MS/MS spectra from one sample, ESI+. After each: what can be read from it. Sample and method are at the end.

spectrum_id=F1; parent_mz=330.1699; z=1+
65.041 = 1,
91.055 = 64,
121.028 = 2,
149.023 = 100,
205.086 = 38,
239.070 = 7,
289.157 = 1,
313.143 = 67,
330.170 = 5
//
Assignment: The ion is C19H24NO4+. Likely class: Benzene and substituted derivatives. Estimated probability 1.00. RT = 66 s.
Peaks: 330.170 = C19H24NO4+ precursor; 313.143 = C19H21O4+; 205.086 = C12H13O3+; 149.023 = C8H5O3+; 91.055 = C7H7+

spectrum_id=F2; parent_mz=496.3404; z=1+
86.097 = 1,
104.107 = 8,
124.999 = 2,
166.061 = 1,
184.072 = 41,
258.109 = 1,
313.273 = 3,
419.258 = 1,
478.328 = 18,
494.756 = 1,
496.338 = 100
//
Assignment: Level 3: LPC 16:0 | C24H50NO7P | [M+H]+. RT = 94 s.
Peaks: 496.338 = C24H51NO7P+ precursor; 478.328 = C24H49NO6P+; 313.273 = C19H37O3+; 184.072 = C9H12O4+•; 104.107 = C5H14NO+

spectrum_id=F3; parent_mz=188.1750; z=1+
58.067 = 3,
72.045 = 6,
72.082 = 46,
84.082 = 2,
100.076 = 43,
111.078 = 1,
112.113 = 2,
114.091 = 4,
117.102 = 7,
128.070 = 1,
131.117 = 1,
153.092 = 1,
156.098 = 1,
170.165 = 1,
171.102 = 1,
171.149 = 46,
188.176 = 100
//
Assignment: C9H22N3O+; most likely C9H21N3O as [M+H]+. No structure assigned. Estimated probability 0.89. RT = 29 s.
Peaks: 188.176 = C9H22N3O+ precursor; 171.149 = C9H19N2O+; 117.102 = C5H13N2O+; 114.091 = C6H12NO+; 112.113 = C7H14N+; 100.076 = C5H10NO+; 72.045 = C3H6NO+

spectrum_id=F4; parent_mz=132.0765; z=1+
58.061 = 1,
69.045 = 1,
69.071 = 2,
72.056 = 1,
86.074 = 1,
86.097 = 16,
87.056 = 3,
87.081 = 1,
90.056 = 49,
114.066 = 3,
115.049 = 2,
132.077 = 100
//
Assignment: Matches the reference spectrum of Creatine. Formula C4H9N3O2, ion [M+H]+, structure CN(CC(=O)O)C(=N)N. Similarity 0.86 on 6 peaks. RT = 21 s.
Peaks: 132.077 = C4H10N3O2+ precursor; 115.049 = C4H7N2O2+; 114.066 = C4H8N3O+; 90.056 = C3H8NO2+; 87.056 = C3H7N2O+; 69.045 = C3H5N2+

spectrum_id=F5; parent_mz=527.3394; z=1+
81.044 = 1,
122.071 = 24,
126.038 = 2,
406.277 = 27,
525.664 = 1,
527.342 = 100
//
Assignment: C30H47N4O2S+; most likely C30H47N4O2S as [M]+. No structure assigned. Estimated probability 0.94. RT = 92 s.
Peaks: 527.342 = C30H47N4O2S+ precursor; 406.277 = C24H40NO2S+; 126.038 = C6H8NS+; 122.071 = C6H8N3+
Chance of each structure for C30H47N4O2S [M]+: 13% CCCCCC=CCC=CCCCCCCCC(=O)OCCc1sc[n+](Cc2cnc(C)nc2N)c1C (in silico); 6% CCCCCC=CCC=CCCCCCCCC(=O)Nc1nc(C)ncc1C[n+]1csc(CCO)c1C (in silico); 81% not listed

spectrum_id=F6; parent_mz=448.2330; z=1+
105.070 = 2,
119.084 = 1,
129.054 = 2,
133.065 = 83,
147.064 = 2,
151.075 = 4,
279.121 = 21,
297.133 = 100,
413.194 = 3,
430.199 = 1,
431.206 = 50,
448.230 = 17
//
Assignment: C24H34NO7+; most likely C24H30O7 as [M+NH4]+. No structure assigned. Estimated probability 0.97. RT = 37 s.
Peaks: 448.230 = C24H34NO7+ precursor; 431.206 = C24H31O7+; 297.133 = C15H21O6+; 279.121 = C15H19O5+; 151.075 = C9H11O2+; 133.065 = C9H9O+

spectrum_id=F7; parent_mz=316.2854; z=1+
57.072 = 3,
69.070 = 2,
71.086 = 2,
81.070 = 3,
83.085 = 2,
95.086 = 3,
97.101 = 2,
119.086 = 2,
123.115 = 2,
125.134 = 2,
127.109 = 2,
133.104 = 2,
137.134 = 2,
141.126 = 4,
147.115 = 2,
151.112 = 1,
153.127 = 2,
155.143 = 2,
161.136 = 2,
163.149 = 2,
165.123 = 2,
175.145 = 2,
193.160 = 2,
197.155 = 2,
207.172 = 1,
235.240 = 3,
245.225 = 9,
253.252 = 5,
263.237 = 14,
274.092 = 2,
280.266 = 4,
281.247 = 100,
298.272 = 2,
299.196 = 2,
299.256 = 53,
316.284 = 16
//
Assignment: C18H38NO3+; most likely C18H34O3 as [M+NH4]+. No structure assigned. Estimated probability 0.98. RT = 66 s.
Peaks: 316.284 = C18H38NO3+ precursor; 281.247 = C18H33O2+; 263.237 = C18H31O+; 253.252 = C17H33O+; 245.225 = C18H29+
Chance of each structure for C18H34O3 [M+NH4]+: 19% 10-Oxooctadecanoic acid, CCCCCCCCC(=O)CCCCCCCCC(=O)O; 13% FA 18:1+1O, CCCCCCCCC1OC1CCCCCCCC(=O)O; 10% 9-Oxooctadecanoic acid, CCCCCCCCCC(=O)CCCCCCCC(=O)O; 3% 8-oxo-octadecanoic acid, CCCCCCCCCCC(=O)CCCCCCC(=O)O; 3% 12-Oxooctadecanoic acid, CCCCCCC(=O)CCCCCCCCCCC(=O)O; 52% not listed

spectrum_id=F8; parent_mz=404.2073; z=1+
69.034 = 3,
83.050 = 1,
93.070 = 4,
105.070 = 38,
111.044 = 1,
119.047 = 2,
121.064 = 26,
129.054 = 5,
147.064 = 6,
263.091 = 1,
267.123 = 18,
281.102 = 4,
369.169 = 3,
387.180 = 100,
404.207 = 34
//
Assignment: C22H30NO6+; most likely C22H26O6 as [M+NH4]+. No structure assigned. Estimated probability 0.99. RT = 30 s.
Peaks: 404.207 = C22H30NO6+ precursor; 387.180 = C22H27O6+; 267.123 = C14H19O5+; 129.054 = C6H9O3+; 121.064 = C8H9O+; 105.070 = C8H9+
Chance of each structure for C22H26O6 [M+NH4]+: 47% Cc1ccc(C2OC3COC(c4ccc(C)cc4)OC3C(C(O)CO)O2)cc1; 6% Cc1cccc(C2OC3COC(c4cccc(C)c4)OC3C(C(O)CO)O2)c1; 5% Cc1ccccc1C1OC2COC(c3ccccc3C)OC2C(C(O)CO)O1; 4% Cc1ccc(C2OCC(C3OC(c4ccc(C)cc4)OC3C(O)CO)O2)cc1; 38% not listed

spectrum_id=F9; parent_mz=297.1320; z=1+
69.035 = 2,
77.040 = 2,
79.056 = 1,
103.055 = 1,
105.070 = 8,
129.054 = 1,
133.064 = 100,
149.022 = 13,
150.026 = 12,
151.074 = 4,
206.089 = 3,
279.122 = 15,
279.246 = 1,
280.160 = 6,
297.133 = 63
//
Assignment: C15H21O6+; most likely C15H20O6 as [M+H]+. No structure assigned. Estimated probability 0.94. RT = 37 s.
Peaks: 297.133 = C15H21O6+ precursor; 279.122 = C15H19O5+; 133.064 = C9H9O+; 105.070 = C8H9+

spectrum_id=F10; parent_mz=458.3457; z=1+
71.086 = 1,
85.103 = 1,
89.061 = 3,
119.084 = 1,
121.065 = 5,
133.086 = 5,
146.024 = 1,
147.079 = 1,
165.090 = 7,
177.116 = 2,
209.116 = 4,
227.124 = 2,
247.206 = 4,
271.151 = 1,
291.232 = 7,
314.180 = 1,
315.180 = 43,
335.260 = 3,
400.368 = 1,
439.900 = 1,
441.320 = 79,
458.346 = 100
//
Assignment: C25H48NO6+; most likely C25H44O6 as [M+NH4]+. No structure assigned. Estimated probability 0.99. RT = 92 s.
Peaks: 458.346 = C25H48NO6+ precursor; 441.320 = C25H45O6+; 315.180 = C16H27O6+; 247.206 = C17H27O+; 165.090 = C10H13O2+; 121.065 = C8H9O+
Chance of each structure for C25H44O6 [M+NH4]+: 50% CCCCCCC(C)(C)c1ccc(OCCOCCOCCOCCOCCO)cc1; 6% CCCCCCCCCc1ccc(OCCOCCOCCOCCOCCO)cc1; 4% CCC(C)CCC(CC)c1ccc(OCCOCCOCCOCCOCCO)cc1; 4% CCCCCC(C)(CC)c1ccc(OCCOCCOCCOCCOCCO)cc1; 36% not listed

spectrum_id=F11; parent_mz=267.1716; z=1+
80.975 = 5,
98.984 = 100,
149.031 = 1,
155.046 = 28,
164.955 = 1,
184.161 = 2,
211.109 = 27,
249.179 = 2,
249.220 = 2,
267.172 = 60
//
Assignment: Tributyl phosphate, CCCCOP(=O)(OCCCC)OCCCC; C12H27O4P, [M+H]+. No standard was run. Likely class: Organic phosphoric acids and derivatives. Estimated probability 0.92. RT = 68 s.
Peaks: 267.172 = C12H28O4P+ precursor; 211.109 = C8H20O4P+ from *OP(=O)(OCCCC)OCCCC; 98.984 = H4O4P+
Chance of each structure for C12H27O4P [M+H]+: 92% Tributyl phosphate, CCCCOP(=O)(OCCCC)OCCCC; 8% not listed

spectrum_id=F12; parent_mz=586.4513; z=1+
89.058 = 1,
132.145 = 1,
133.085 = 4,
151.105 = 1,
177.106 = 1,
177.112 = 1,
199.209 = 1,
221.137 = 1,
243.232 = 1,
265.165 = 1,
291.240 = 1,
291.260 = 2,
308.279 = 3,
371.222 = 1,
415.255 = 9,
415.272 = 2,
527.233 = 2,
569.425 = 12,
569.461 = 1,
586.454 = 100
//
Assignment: C29H64NO10+; most likely C29H60O10 as [M+NH4]+. No structure assigned. Likely class: Organooxygen compounds. Estimated probability 0.93. RT = 82 s.
Peaks: 586.454 = C29H64NO10+ precursor; 569.425 = C29H61O10+; 415.255 = C18H39O10+; 265.165 = C12H25O6+; 243.232 = C15H31O2+; 221.137 = C10H21O5+; 177.112 = C8H17O4+; 133.085 = C6H13O3+
Chance of each structure for C29H60O10 [M+NH4]+: 24% CCCCCCCCCCCOCCOCCOCCOCCOCCOCCOCCOCCOCCO; 5% CCCCCCCCCC(C)OCCOCCOCCOCCOCCOCCOCCOCCOCCO (in silico); 71% not listed

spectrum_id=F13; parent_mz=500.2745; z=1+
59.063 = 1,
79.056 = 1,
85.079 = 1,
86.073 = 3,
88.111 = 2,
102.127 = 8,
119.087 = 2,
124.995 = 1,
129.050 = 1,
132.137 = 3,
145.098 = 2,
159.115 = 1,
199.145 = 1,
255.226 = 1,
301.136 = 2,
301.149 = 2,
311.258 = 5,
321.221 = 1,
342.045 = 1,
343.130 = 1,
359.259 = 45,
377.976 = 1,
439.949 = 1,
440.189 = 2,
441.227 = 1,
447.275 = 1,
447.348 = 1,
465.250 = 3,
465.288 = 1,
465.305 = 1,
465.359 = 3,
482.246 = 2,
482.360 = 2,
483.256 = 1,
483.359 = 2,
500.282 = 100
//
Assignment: Lipid: LPE 20:5 (C25H42NO7P, [M+H]+). RT = 61 s.
Peaks: 500.282 = C25H43NO7P+ precursor; 359.259 = C23H35O3+; 311.258 = C19H35O3+; 102.127 = C6H16N+

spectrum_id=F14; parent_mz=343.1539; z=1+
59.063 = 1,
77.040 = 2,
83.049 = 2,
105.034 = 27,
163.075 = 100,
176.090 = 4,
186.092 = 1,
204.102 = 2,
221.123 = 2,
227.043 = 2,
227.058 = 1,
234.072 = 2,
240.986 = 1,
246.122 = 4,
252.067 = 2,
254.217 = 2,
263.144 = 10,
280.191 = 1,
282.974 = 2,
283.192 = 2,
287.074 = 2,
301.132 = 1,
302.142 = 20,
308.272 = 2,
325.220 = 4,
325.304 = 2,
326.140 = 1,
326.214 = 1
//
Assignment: The ion is C20H23O5+. This ion alone may not settle the call. Estimated probability 0.93. RT = 55 s.
Peaks: 263.144 = C19H19O+; 163.075 = C10H11O2+; 105.034 = C7H5O+

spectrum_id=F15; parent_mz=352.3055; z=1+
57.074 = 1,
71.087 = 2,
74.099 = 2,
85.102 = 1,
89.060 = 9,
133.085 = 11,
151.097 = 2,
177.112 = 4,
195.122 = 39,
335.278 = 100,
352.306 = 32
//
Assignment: C18H42NO5+; most likely C18H38O5 as [M+NH4]+. No structure assigned. Likely class: Organooxygen compounds. Estimated probability 0.92. RT = 69 s.
Peaks: 352.306 = C18H42NO5+ precursor; 335.278 = C18H39O5+; 195.122 = C8H19O5+
Chance of each structure for C18H38O5 [M+NH4]+: 49% 2-[2-[2-(2-decoxyethoxy)ethoxy]ethoxy]ethanol, CCCCCCCCCCOCCOCCOCCOCCO; 4% 2-[2-[2-[2-(8-methylnonoxy)ethoxy]ethoxy]ethoxy]ethanol, CC(C)CCCCCCCOCCOCCOCCOCCO; 47% not listed

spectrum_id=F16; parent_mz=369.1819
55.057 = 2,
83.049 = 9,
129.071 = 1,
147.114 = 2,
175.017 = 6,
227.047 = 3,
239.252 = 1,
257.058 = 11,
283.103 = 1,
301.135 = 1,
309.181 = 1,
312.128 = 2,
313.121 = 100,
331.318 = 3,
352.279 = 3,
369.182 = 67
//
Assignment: Unassigned. RT = 47 s

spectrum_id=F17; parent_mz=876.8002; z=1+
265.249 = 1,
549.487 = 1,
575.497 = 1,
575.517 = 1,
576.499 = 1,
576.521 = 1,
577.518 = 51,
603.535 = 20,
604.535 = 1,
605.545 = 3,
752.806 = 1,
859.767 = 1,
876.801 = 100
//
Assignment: [M+NH4]+ of TG 52:2, C55H102O6 (rule-based lipid annotation). RT = 6 s.
Peaks: 876.801 = C55H106NO6+ precursor; 603.535 = C39H71O4+; 577.518 = C37H69O4+

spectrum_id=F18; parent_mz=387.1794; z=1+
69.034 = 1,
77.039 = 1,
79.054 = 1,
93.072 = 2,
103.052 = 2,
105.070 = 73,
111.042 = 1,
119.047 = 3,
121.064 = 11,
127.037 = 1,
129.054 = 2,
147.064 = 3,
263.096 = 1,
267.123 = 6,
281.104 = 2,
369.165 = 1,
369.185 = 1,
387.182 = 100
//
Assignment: C22H27O6+; most likely C22H26O6 as [M+H]+. No structure assigned. Estimated probability 0.90. RT = 33 s.
Peaks: 387.182 = C22H27O6+ precursor; 267.123 = C14H19O5+; 121.064 = C8H9O+; 105.070 = C8H9+
Chance of each structure for C22H26O6 [M+H]+: 51% Cc1ccc(C2OC3COC(c4ccc(C)cc4)OC3C(C(O)CO)O2)cc1; 5% Cc1ccc(C2OCC(C3OC(c4ccc(C)cc4)OC3C(O)CO)O2)cc1; 4% Cc1ccc(C2OCC(C(O)C(O)C3COC(c4ccc(C)cc4)O3)O2)cc1; 40% not listed

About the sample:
Source: Homo sapiens
Treatment: BSA-oleate
Medium: delipidated serum DMEM
Strain: HuH-7_Lok
Dose: 200 µM oleate for 24 h
Genotype: PNPLA3 knockdown (shRNA)
Material: HuH-7_Lok liver cell line cells
Project: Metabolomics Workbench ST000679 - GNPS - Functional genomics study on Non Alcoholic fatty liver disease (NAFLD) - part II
